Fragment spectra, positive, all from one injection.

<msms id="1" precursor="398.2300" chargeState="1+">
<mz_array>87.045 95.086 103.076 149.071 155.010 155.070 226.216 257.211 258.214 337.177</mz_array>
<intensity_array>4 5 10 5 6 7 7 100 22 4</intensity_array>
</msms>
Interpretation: lysophosphatidylethanolamine; LPE 12:0; C17H36NO7P; [M+H]+. The spectrum gives chain length, not branching or attachment site. Eluted at 4.8 min.
Peak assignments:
  337.177 C15H30O6P+
  257.211 C15H29O3+
  226.216 C14H28NO+
  155.010 C3H8O5P+
  103.076 C5H11O2+
  95.086 C7H11+
  87.045 C4H7O2+

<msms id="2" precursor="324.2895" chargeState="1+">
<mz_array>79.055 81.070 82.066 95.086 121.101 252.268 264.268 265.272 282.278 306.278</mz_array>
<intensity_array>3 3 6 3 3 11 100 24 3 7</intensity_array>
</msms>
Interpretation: Ion formula C20H38NO2+; adduct and structure open. Likely class: Sphingolipids. (p = 1.00). Eluted at 6.7 min.
Peak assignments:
  306.278 C20H36NO+
  264.268 C18H34N+
  252.268 C17H34N+
  82.066 C5H8N+

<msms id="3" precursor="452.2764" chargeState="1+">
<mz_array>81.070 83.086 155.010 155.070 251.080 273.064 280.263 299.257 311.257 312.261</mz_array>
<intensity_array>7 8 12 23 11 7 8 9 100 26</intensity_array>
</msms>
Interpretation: LPE 16:1, C21H42NO7P, [M+H]+; lysophosphatidylethanolamine by its class-specific fragments. Eluted at 5.7 min.
Peak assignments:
  311.257 C19H35O3+
  299.257 C18H35O3+
  280.263 C18H34NO+
  155.010 C3H8O5P+
  83.086 C6H11+
  81.070 C6H9+

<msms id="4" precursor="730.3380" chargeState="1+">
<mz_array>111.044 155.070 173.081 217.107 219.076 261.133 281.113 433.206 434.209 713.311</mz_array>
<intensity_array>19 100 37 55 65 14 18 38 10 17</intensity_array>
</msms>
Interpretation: Level 4: C38H44FN7O7 | [M+H]+. Eluted at 4.8 min.
Peak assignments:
  713.311 C38H42FN6O7+
  219.076 C11H11N2O3+
  173.081 C8H13O4+
  111.044 C6H7O2+

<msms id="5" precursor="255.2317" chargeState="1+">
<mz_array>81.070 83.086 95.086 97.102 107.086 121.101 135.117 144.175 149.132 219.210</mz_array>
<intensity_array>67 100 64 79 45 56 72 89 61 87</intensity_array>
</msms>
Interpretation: Ion formula C16H31O2+; adduct and structure open. Likely class: Fatty Acyls. (p = 1.00). Eluted at 7.6 min.
Peak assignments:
  219.210 C16H27+
  135.117 C10H15+
  121.101 C9H13+
  107.086 C8H11+
  97.102 C7H13+
  95.086 C7H11+
  83.086 C6H11+
  81.070 C6H9+

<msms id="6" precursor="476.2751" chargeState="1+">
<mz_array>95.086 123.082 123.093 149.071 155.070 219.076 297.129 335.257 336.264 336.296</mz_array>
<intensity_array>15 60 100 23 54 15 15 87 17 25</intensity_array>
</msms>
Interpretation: lysophosphatidylethanolamine; LPE 18:3; C23H42NO7P; [M+H]+. The chain is known only by its carbons and double bonds. Eluted at 5.4 min.
Peak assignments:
  335.257 C21H35O3+
  95.086 C7H11+

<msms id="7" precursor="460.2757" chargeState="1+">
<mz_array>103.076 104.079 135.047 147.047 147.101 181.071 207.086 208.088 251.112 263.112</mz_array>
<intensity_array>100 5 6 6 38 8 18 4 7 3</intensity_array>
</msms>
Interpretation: Unassigned. Eluted at 5.0 min.

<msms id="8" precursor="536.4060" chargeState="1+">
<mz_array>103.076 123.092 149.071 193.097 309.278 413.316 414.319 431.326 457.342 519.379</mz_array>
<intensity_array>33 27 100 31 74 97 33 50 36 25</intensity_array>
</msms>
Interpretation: Ion C30H54N3O5+; neutral C30H53N3O5, RDBE 6; structure open. Eluted at 7.7 min.
Peak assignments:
  519.379 C30H51N2O5+
  457.342 C28H45N2O3+
  431.326 C26H43N2O3+
  309.278 C20H37O2+
  193.097 C10H13N2O2+
  149.071 C8H9N2O+
  123.092 C7H11N2+
  103.076 C5H11O2+

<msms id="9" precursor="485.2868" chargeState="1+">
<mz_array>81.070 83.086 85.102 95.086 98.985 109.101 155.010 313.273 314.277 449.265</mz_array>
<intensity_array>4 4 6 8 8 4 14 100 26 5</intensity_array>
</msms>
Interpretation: Lipid LPG 16:0 (C22H45O9P, [M+H]+), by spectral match. Class: lysophosphatidylglycerol. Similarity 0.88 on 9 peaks. Eluted at 6.3 min.
Peak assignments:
  449.265 C22H42O7P+
  313.273 C19H37O3+
  155.010 C3H8O5P+
  109.101 C8H13+

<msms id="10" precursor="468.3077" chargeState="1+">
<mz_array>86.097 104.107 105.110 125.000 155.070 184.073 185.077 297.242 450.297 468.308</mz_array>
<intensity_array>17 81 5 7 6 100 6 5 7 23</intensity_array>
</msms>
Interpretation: Level 3: LPC 14:0 | C22H46NO7P | [M+H]+. Eluted at 5.4 min.
Peak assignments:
  468.308 C22H47NO7P+ (precursor)
  450.297 C22H45NO6P+
  297.242 C18H33O3+
  184.073 C5H15NO4P+
  125.000 C2H6O4P+
  104.107 C5H14NO+
  86.097 C5H12N+

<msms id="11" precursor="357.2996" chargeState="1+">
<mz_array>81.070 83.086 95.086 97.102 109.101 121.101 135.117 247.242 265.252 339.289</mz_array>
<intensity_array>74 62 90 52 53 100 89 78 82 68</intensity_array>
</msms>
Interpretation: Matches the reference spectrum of MG 18:1: C21H40O4, ion [M+H]+. The chain is known only by its carbons and double bonds. Belongs to monoacylglycerol. Eluted at 7.8 min.
Peak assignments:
  339.289 C21H39O3+
  265.252 C18H33O+
  247.242 C18H31+
  135.117 C10H15+
  121.101 C9H13+
  109.101 C8H13+
  97.102 C7H13+
  95.086 C7H11+
  83.086 C6H11+
  81.070 C6H9+

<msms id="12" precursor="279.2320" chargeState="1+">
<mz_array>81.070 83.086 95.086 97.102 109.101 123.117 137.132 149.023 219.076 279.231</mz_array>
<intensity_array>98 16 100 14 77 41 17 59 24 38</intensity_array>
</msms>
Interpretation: Ion formula C18H31O2+; adduct and structure open. Likely class: Fatty Acyls. (p = 1.00). Eluted at 7.4 min.
Peak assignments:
  279.231 C18H31O2+ (precursor)
  137.132 C10H17+
  123.117 C9H15+
  109.101 C8H13+
  97.102 C7H13+
  95.086 C7H11+
  83.086 C6H11+
  81.070 C6H9+

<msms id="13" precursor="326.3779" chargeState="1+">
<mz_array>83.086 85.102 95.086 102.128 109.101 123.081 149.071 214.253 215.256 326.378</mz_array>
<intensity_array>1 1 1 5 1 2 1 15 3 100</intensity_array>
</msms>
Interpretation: Ion formula C22H48N+; adduct and structure open. Likely class: Organonitrogen compounds. (p = 0.95). Eluted at 6.4 min.
Peak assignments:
  326.378 C22H48N+ (precursor)
  214.253 C14H32N+
  102.128 C6H16N+
  85.102 C6H13+
  83.086 C6H11+

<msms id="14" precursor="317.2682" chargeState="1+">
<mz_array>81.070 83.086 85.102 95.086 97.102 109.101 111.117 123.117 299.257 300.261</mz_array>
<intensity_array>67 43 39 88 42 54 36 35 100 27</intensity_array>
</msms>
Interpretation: Lipid MG 15:0 (C18H36O4, [M+H]+); chains and positions are not fixed. (p = 0.97). Eluted at 5.7 min.
Peak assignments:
  299.257 C18H35O3+
  123.117 C9H15+
  111.117 C8H15+
  109.101 C8H13+
  97.102 C7H13+
  95.086 C7H11+
  85.102 C6H13+
  83.086 C6H11+
  81.070 C6H9+

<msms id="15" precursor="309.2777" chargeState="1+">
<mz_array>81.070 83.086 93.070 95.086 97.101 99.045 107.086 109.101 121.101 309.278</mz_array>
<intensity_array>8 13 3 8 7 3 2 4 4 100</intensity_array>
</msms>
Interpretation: Ion formula C20H37O2+; adduct and structure open. May be an in-source fragment. (p = 0.99). Eluted at 8.0 min.
Peak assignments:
  309.278 C20H37O2+ (precursor)
  121.101 C9H13+
  109.101 C8H13+
  107.086 C8H11+
  97.101 C7H13+
  95.086 C7H11+
  93.070 C7H9+
  83.086 C6H11+
  81.070 C6H9+

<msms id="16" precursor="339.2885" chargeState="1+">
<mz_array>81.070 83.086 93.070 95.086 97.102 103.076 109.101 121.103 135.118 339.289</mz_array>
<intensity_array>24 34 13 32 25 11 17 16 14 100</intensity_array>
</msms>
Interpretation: Ion formula C21H39O3+; adduct and structure open. Likely class: Glycerolipids. (p = 1.00). Eluted at 6.3 min.
Peak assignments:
  339.289 C21H39O3+ (precursor)
  109.101 C8H13+
  103.076 C5H11O2+
  97.102 C7H13+
  95.086 C7H11+
  93.070 C7H9+
  83.086 C6H11+
  81.070 C6H9+

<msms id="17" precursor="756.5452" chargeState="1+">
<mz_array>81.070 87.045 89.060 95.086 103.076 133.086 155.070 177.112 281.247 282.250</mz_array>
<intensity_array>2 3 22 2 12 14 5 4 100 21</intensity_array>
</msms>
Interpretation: C38H78NO13+; most likely C38H74O13 as [M+NH4]+. No structure assigned. (p = 0.94). Eluted at 7.4 min.
Chance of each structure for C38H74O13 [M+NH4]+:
  0.10 CCCCCCC=CCCCCCCCC(=O)OCCOCCOCCOCCOCCOCCOCCOCCOCCOCCOCCO (in silico)
  0.03 CCCCCCC(O)CC=CCCCCCCCC(=O)OCCOCCOCCOCCOCCOCCOCCOCCOCCOCCO (in silico)
  0.87 none of these
Peak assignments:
  281.247 C18H33O2+
  177.112 C8H17O4+
  133.086 C6H13O3+
  103.076 C5H11O2+
  89.060 C4H9O2+

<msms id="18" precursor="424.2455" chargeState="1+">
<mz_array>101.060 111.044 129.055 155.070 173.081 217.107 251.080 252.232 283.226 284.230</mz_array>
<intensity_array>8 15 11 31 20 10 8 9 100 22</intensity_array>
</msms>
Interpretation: Level 3: LPE 14:1 | C19H38NO7P | [M+H]+. Double-bond position and branching are not determined. Eluted at 5.0 min.
Peak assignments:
  283.226 C17H31O3+
  252.232 C16H30NO+
  173.081 C8H13O4+
  129.055 C6H9O3+
  111.044 C6H7O2+
  101.060 C5H9O2+

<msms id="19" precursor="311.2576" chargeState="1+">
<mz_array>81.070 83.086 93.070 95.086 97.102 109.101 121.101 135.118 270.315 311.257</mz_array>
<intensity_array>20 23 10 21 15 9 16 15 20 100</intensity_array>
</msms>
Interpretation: Ion formula C19H35O3+; adduct and structure open. Likely class: Glycerolipids. May be an in-source fragment. (p = 1.00). Eluted at 5.6 min.
Peak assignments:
  311.257 C19H35O3+ (precursor)
  121.101 C9H13+
  109.101 C8H13+
  97.102 C7H13+
  95.086 C7H11+
  93.070 C7H9+
  83.086 C6H11+
  81.070 C6H9+

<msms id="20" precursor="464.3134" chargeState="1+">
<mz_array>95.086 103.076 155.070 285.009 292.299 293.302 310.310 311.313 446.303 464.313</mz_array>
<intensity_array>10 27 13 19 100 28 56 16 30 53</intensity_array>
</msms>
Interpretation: Lipid LPE O-18:2 (C23H46NO6P, [M+H]+); chains and positions are not fixed. (p = 0.92). Eluted at 6.4 min.
Peak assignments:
  464.313 C23H47NO6P+ (precursor)
  446.303 C23H45NO5P+
  310.310 C20H40NO+
  292.299 C20H38N+
  103.076 C5H11O2+
  95.086 C7H11+

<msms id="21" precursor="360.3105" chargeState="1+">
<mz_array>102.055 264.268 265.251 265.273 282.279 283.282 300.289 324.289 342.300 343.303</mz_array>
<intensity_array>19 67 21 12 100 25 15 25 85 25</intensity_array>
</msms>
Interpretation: [M+H]+ of C20H41NO4. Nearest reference: Cer 20:0;O3; the fit is partial. Sum composition; the individual chains are not resolved. Compound class: ceramide. Eluted at 6.2 min.
Peak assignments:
  342.300 C20H40NO3+
  324.289 C20H38NO2+
  300.289 C18H38NO2+
  282.279 C18H36NO+
  264.268 C18H34N+
  102.055 C4H8NO2+

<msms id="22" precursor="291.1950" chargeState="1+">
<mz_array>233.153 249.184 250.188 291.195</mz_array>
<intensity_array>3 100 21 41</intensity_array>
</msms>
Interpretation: Ion formula C18H27O3+; adduct and structure open. (p = 0.99). Eluted at 5.9 min.
Peak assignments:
  291.195 C18H27O3+ (precursor)
  249.184 C16H25O2+

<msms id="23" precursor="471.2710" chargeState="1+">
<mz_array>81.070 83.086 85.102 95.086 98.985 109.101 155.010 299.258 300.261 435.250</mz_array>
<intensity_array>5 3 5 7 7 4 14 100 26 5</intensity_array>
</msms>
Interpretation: Lipid LPG 15:0 (C21H43O9P, [M+H]+); chains and positions are not fixed. (p = 0.95). Eluted at 5.9 min.
Peak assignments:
  435.250 C21H40O7P+
  299.258 C18H35O3+
  155.010 C3H8O5P+
  98.985 H4O4P+
  95.086 C7H11+
  85.102 C6H13+
  81.070 C6H9+

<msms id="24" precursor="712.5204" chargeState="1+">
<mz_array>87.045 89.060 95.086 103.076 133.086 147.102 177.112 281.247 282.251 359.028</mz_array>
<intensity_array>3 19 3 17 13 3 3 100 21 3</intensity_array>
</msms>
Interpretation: C36H74NO12+; most likely C36H70O12 as [M+NH4]+. No structure assigned. Likely class: Fatty Acyls. (p = 0.94). Eluted at 7.4 min.
Chance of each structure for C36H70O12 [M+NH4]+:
  0.07 CCCCCCC(O)CC=CCCCCCCCC(=O)OCCOCCOCCOCCOCCOCCOCCOCCOCCO (in silico)
  0.03 CCCCCCC=CCCCCCCCC(=O)OCCOCCOCCOCCOCCOCCOCCOCCOCCOCCO (in silico)
  0.90 none of these
Peak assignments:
  281.247 C18H33O2+
  133.086 C6H13O3+
  103.076 C5H11O2+
  89.060 C4H9O2+

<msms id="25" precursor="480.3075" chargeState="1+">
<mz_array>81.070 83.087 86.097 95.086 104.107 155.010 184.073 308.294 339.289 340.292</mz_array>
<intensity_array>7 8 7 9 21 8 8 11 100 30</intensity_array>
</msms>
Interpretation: Ion formula C23H47NO7P+; adduct and structure open. Likely class: Glycerophospholipids. (p = 1.00). Eluted at 6.2 min.
Peak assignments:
  339.289 C21H39O3+
  308.294 C20H38NO+
  184.073 C5H15NO4P+
  155.010 C3H8O5P+
  104.107 C5H14NO+
  95.086 C7H11+
  86.097 C5H12N+
  81.070 C6H9+

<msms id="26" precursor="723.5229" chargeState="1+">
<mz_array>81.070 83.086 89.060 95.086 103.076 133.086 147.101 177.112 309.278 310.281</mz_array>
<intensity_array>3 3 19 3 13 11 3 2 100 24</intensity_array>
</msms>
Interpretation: Ion formula C38H75O12+; adduct and structure open. Likely class: Fatty Acyls. (p = 0.97). Eluted at 8.2 min.
Peak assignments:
  309.278 C20H37O2+
  133.086 C6H13O3+
  103.076 C5H11O2+
  89.060 C4H9O2+

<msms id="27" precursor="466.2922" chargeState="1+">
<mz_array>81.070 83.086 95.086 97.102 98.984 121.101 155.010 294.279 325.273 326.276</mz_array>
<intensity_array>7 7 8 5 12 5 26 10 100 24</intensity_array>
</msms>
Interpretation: Level 3: LPE 17:1 | C22H44NO7P | [M+H]+. The chain is known only by its carbons and double bonds. Eluted at 5.9 min.
Peak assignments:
  325.273 C20H37O3+
  294.279 C19H36NO+
  155.010 C3H8O5P+
  121.101 C9H13+
  98.984 H4O4P+
  97.102 C7H13+
  95.086 C7H11+
  83.086 C6H11+
  81.070 C6H9+

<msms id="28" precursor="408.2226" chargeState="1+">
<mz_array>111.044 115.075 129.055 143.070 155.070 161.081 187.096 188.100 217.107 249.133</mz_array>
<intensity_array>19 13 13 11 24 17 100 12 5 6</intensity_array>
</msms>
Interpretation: C18H34NO9+; most likely C18H30O9 as [M+NH4]+. No structure assigned. Likely class: Carboxylic acids and derivatives. (p = 0.99). Eluted at 4.6 min.
Chance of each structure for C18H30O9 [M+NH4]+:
  0.16 COC(=O)CCCCC(=O)OCCOCCOC(=O)CCCCC(=O)OC (in silico)
  0.05 CCCC(C(=O)OC)C(=O)OCCOCCOC(=O)C(CCC)C(=O)OC
  0.05 COC(=O)C(C(=O)OCCOCCOC(=O)C(C(=O)OC)C(C)C)C(C)C
  0.74 none of these
Peak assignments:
  249.133 C11H21O6+
  217.107 C10H17O5+
  187.096 C9H15O4+
  161.081 C7H13O4+
  143.070 C7H11O3+
  129.055 C6H9O3+
  115.075 C6H11O2+
  111.044 C6H7O2+

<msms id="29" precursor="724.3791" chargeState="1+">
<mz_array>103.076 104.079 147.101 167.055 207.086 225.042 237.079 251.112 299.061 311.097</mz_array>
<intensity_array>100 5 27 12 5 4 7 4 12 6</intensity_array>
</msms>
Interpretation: Not annotated. Eluted at 9.3 min.

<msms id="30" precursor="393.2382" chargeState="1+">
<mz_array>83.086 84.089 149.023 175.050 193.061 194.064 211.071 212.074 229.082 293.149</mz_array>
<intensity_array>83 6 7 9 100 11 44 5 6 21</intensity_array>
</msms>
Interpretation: C21H33N2O5+ fits the precursor and fragments; [M+H]+ of C21H32N2O5. Structure not assigned. Eluted at 4.2 min.
Peak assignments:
  293.149 C15H21N2O4+
  229.082 C9H13N2O5+
  211.071 C9H11N2O4+
  193.061 C9H9N2O3+
  175.050 C9H7N2O2+
  149.023 C8H5O3+
  83.086 C6H11+

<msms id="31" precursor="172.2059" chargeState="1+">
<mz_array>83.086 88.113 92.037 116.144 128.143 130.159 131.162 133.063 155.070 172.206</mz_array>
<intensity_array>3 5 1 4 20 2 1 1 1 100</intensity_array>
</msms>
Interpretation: C11H26N+; most likely C11H25N as [M+H]+. No structure assigned. Likely class: Organonitrogen compounds. (p = 0.83). Eluted at 10.8 min.
Peak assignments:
  172.206 C11H26N+ (precursor)
  130.159 C8H20N+
  128.143 C8H18N+
  116.144 C7H18N+
  88.113 C5H14N+
  83.086 C6H11+

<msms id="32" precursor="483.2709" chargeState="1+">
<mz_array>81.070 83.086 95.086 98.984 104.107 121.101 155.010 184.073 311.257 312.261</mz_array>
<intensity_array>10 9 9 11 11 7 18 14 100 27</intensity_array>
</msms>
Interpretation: C22H44O9P+; most likely C22H43O9P as [M+H]+. No structure assigned. Likely class: Glycerophospholipids. (p = 0.91). Eluted at 5.7 min.
Peak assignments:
  311.257 C19H35O3+
  184.073 C9H12O4+•
  155.010 C3H8O5P+
  121.101 C9H13+
  98.984 H4O4P+
  95.086 C7H11+
  83.086 C6H11+
  81.070 C6H9+

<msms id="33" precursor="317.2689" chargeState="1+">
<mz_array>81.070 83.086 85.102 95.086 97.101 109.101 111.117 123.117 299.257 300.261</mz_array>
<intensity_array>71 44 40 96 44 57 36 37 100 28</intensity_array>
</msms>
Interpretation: Lipid MG 15:0 (C18H36O4, [M+H]+); chains and positions are not fixed. (p = 0.97). Eluted at 7.2 min.
Peak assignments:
  299.257 C18H35O3+
  123.117 C9H15+
  111.117 C8H15+
  109.101 C8H13+
  97.101 C7H13+
  95.086 C7H11+
  85.102 C6H13+
  83.086 C6H11+
  81.070 C6H9+

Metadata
Source: Homo sapiens
Instrument: Q Exactive
Preparation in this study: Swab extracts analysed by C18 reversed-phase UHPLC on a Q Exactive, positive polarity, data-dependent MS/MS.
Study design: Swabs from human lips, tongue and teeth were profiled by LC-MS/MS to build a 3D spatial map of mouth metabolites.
Material: mouth swab
Method: C18 RP-UHPLC, Q Exactive, positive mode
Data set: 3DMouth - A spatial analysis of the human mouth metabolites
Tags: Human, Swab, Mouth, Teeth
